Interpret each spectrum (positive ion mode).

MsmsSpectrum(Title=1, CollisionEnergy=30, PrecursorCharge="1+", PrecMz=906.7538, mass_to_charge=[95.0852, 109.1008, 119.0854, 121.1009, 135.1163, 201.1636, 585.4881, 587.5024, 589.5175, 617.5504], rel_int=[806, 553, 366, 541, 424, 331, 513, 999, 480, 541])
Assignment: Level 3: TG 55:8 | C58H96O6 | [M+NH4]+. Sum composition; the individual chains are not resolved. RT 1213 s.
Peak formulas, by exact mass: 617.5504 C40H73O4+ | 589.5175 C38H69O4+ | 587.5024 C38H67O4+ | 585.4881 C38H65O4+ | 201.1636 C15H21+ | 135.1163 C10H15+ | 121.1009 C9H13+ | 119.0854 C9H11+ | 109.1008 C8H13+ | 95.0852 C7H11+

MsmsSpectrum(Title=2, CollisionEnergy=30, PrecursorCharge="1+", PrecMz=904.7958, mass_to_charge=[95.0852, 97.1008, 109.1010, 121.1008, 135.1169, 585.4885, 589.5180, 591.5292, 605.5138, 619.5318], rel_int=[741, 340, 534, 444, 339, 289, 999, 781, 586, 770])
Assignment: The ion is C56H106NO7+. RT 1213 s.
Peak formulas, by exact mass: 605.5138 C38H69O5+ | 589.5180 C38H69O4+ | 135.1169 C10H15+ | 121.1008 C9H13+ | 109.1010 C8H13+ | 97.1008 C7H13+ | 95.0852 C7H11+

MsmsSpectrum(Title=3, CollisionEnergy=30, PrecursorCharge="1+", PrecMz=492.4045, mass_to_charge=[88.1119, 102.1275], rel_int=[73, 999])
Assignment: Tentative composition C30H54NO4+. RT 1213 s.
Peak formulas, by exact mass: 102.1275 C6H16N+ | 88.1119 C5H14N+

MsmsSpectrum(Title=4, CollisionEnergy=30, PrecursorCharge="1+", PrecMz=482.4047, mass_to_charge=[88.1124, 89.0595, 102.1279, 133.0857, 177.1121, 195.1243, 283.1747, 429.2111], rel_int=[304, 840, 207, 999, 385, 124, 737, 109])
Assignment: The ion is C25H56NO7+. RT 1214 s.
Peak formulas, by exact mass: 283.1747 C12H27O7+ loss of C13H29N | 195.1243 C11H17NO2+•

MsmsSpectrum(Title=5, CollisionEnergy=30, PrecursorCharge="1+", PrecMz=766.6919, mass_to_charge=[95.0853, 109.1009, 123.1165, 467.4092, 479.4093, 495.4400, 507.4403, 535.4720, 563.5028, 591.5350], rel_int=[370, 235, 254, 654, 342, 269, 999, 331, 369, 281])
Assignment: triacylglycerol; TG 44:1; C47H88O6; [M+NH4]+. Sum composition; the individual chains are not resolved. RT 1215 s.
Peak formulas, by exact mass: 591.5350 C38H71O4+ loss of C9H21NO2 | 563.5028 C36H67O4+ | 535.4720 C34H63O4+ | 507.4403 C32H59O4+ | 495.4400 C31H59O4+ | 479.4093 C30H55O4+ | 467.4092 C29H55O4+ | 123.1165 C9H15+ | 109.1009 C8H13+ | 95.0853 C7H11+

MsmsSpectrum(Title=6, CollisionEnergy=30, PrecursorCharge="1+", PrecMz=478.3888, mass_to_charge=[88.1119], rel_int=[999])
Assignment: The ion is C29H52NO4+. RT 1215 s.
Peak formulas, by exact mass: 88.1119 C5H14N+

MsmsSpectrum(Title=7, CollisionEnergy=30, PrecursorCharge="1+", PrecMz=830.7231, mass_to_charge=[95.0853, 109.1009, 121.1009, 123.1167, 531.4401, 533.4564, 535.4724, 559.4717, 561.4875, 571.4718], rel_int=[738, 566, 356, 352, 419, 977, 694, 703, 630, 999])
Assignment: [M+NH4]+ of TG 49:4, C52H92O6 (rule-based lipid annotation). Only the total of carbons and double bonds is known. RT 1215 s.
Peak formulas, by exact mass: 571.4718 C37H63O4+ | 561.4875 C36H65O4+ | 559.4717 C36H63O4+ | 535.4724 C34H63O4+ | 533.4564 C34H61O4+ | 531.4401 C34H59O4+ | 123.1167 C9H15+ | 121.1009 C9H13+ | 109.1009 C8H13+ | 95.0853 C7H11+

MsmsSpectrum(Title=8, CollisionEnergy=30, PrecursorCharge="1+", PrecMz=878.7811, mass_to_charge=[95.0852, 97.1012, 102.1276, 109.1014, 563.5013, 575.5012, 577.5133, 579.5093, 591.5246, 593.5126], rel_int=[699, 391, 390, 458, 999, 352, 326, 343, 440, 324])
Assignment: The ion is C54H104NO7+. Class: Glycerolipids. RT 1216 s.
Peak formulas, by exact mass: 593.5126 C37H69O5+ | 575.5012 C37H67O4+ | 563.5013 C36H67O4+ | 109.1014 C8H13+ | 97.1012 C7H13+ | 95.0852 C7H11+

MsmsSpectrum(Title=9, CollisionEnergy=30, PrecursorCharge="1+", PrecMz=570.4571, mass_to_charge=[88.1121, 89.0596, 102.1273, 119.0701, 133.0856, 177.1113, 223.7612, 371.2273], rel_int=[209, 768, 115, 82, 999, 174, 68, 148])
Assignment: The ion is C29H64NO9+. RT 1216 s.
Peak formulas, by exact mass: 371.2273 C16H35O9+ loss of C13H29N | 177.1113 C8H17O4+ | 133.0856 C6H13O3+ | 119.0701 C5H11O3+ | 89.0596 C4H9O2+

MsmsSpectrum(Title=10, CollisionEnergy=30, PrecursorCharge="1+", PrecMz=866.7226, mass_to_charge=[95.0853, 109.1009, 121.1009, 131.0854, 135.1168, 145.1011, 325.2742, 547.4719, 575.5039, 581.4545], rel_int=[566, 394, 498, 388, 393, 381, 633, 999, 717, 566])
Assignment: triacylglycerol; TG 52:7; C55H92O6; [M+NH4]+. Sum composition; the individual chains are not resolved. RT 1216 s.
Peak formulas, by exact mass: 581.4545 C38H61O4+ | 575.5039 C37H67O4+ | 547.4719 C35H63O4+ | 145.1011 C11H13+ | 135.1168 C10H15+ | 131.0854 C10H11+ | 121.1009 C9H13+ | 109.1009 C8H13+ | 95.0853 C7H11+

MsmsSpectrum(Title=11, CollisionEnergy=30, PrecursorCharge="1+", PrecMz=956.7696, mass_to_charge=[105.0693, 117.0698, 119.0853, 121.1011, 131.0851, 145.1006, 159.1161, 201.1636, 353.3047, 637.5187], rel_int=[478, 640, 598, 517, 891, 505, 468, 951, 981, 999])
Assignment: [M+NH4]+ of TG 59:11, C62H98O6 (rule-based lipid annotation). Only the total of carbons and double bonds is known. RT 1216 s.
Peak formulas, by exact mass: 637.5187 C42H69O4+ | 353.3047 C22H41O3+ | 201.1636 C15H21+ | 159.1161 C12H15+ | 145.1006 C11H13+ | 131.0851 C10H11+ | 121.1011 C9H13+ | 119.0853 C9H11+ | 117.0698 C9H9+ | 105.0693 C8H9+

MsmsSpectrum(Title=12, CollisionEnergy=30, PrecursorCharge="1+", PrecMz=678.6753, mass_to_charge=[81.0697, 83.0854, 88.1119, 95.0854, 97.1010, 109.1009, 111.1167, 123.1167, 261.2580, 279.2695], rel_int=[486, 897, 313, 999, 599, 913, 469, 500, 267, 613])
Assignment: Tentative composition C44H88NO3+. RT 1217 s.
Peak formulas, by exact mass: 261.2580 C19H33+ | 123.1167 C9H15+ | 111.1167 C8H15+ | 109.1009 C8H13+ | 97.1010 C7H13+ | 95.0854 C7H11+ | 83.0854 C6H11+ | 81.0697 C6H9+

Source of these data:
Organism or sample type: Caenorhabditis elegans
Instrument: Thermo Orbitrap ID-X Tribrid
Time: day 1 adult
Genotype: wild type
Method: positive mode lipidomics, C18
Medium: NGM plates with OP50, 51 mM NaCl
Material: whole worms (day 1 adults)
Run details: sample source: C.Elegans tissue
Title: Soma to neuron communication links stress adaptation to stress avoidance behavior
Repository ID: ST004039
